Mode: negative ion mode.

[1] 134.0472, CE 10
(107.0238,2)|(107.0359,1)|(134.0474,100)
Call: Ion formula C5H4N5-; adduct and structure open. Confidence 1.00. Observed at 4.5 min.
Assigned peaks: m/z 107.0359 C4H3N4- (HCN lost); m/z 134.0474 C5H4N5- precursor

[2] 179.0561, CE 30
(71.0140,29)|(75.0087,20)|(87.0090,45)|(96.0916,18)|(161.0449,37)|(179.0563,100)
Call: Likely formula C6H12O6 ([M-H]-, ion C6H11O6-). Confidence 0.90. Observed at 4.5 min.
Ranked candidates for C6H12O6 [M-H]-: 2,3,4,5-tetrahydroxyhexanoic acid, CC(O)C(O)C(O)C(O)C(=O)O 0.11; COC1OC(O)C(O)C1(O)CO (in silico) 0.07; 2,3,4,6-tetrahydroxyhexanoic acid, O=C(O)C(O)C(O)C(O)CCO (in silico) 0.03; other 0.79
Assigned peaks: m/z 71.0140 C3H3O2-; m/z 75.0087 C2H3O3-; m/z 87.0090 C3H3O3- (C3H8O3 lost); m/z 161.0449 C6H9O5- (H2O lost); m/z 179.0563 C6H11O6- precursor

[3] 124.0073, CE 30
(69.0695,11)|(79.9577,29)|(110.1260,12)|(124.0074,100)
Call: Likely formula C2H7NO3S ([M-H]-, ion C2H6NO3S-). Confidence 0.95. Observed at 4.5 min.
Ranked candidates for C2H7NO3S [M-H]-: Taurine, NCCS(=O)(=O)O 0.49; N-hydroxyethanesulfonimidic acid, CCS(=O)(O)=NO 0.06; dimethylsulfamic acid, CN(C)S(=O)(=O)O 0.04; other 0.41

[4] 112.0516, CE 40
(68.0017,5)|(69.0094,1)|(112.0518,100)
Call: Likely formula C4H7N3O ([M-H]-, ion C4H6N3O-). Confidence 0.99. Observed at 4.5 min.
Ranked candidates for C4H7N3O [M-H]-: 3-cyano-1,1-dimethylurea, CN(C)C(=O)NC#N 0.19; Creatinine, CN1CC(=O)NC1=N 0.13; other 0.68
Assigned peaks: m/z 68.0017 C2N2O-•; m/z 69.0094 C2HN2O- (C2H5N lost); m/z 112.0518 C4H6N3O- precursor

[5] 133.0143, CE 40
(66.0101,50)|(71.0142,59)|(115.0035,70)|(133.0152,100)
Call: Ion formula C4H5O5-; adduct and structure open. Confidence 1.00. Observed at 4.6 min.
Assigned peaks: m/z 71.0142 C3H3O2- (CH2O3 lost); m/z 115.0035 C4H3O4- (H2O lost); m/z 133.0152 C4H5O5- precursor

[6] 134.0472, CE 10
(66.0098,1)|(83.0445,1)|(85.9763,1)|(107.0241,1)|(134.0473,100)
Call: Ion formula C5H4N5-; adduct and structure open. Confidence 1.00. Observed at 4.6 min.

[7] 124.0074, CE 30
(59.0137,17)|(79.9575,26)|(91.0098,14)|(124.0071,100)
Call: Likely formula C2H7NO3S ([M-H]-, ion C2H6NO3S-). Confidence 0.95. Observed at 4.6 min.
Ranked candidates for C2H7NO3S [M-H]-: Taurine, NCCS(=O)(=O)O 0.48; dimethylsulfamic acid, CN(C)S(=O)(=O)O 0.03; other 0.49
Assigned peaks: m/z 59.0137 C2H3O2- (H3NOS lost); m/z 124.0071 C2H6NO3S- precursor

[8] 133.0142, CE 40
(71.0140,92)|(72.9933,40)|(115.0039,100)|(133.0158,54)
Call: Ion formula C4H5O5-; adduct and structure open. Confidence 1.00. Observed at 4.6 min.
Assigned peaks: m/z 71.0140 C3H3O2- (CH2O3 lost); m/z 72.9933 C2HO3- (C2H4O2 lost); m/z 115.0039 C4H3O4- (H2O lost); m/z 133.0158 C4H5O5- precursor

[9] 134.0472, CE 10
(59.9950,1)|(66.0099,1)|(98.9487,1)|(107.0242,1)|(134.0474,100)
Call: Ion formula C5H4N5-; adduct and structure open. Confidence 1.00. Observed at 4.7 min.

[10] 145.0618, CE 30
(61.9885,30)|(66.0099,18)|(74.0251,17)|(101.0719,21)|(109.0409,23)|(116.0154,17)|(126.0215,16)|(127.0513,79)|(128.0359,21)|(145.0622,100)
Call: The ion is best explained as C5H9N2O3-. Observed at 4.7 min.
Assigned peaks: m/z 74.0251 C2H4NO2- (C3H5NO lost); m/z 101.0719 C4H9N2O- (CO2 lost); m/z 109.0409 C5H5N2O- (2 H2O lost); m/z 127.0513 C5H7N2O2- (H2O lost); m/z 128.0359 C5H6NO3- (NH3 lost); m/z 145.0622 C5H9N2O3- precursor

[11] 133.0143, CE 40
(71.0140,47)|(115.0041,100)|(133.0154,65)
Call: Ion formula C4H5O5-; adduct and structure open. Confidence 1.00. Observed at 4.7 min.
Assigned peaks: m/z 71.0140 C3H3O2- (CH2O3 lost); m/z 115.0041 C4H3O4- (H2O lost); m/z 133.0154 C4H5O5- precursor

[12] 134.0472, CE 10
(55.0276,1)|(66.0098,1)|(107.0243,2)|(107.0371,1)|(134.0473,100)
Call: Ion formula C5H4N5-; adduct and structure open. Confidence 1.00. Observed at 4.7 min.
Assigned peaks: m/z 107.0371 C4H3N4- (HCN lost); m/z 134.0473 C5H4N5- precursor

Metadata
MS platform: Thermo Orbitrap Exploris 120
Sample metadata: run type: pooled QC; method: QC scan range m/z 70-1050; chromatography: HILIC; Atlantis Premier BEH Z-HILIC Column (2.1 × 100 mm, 1.7 μm); material: Colon
Dataset: Untargeted metabolomics of the colon tissues from TIGARf/f mice and TIGARf/fVil1-Cre mice
Accession: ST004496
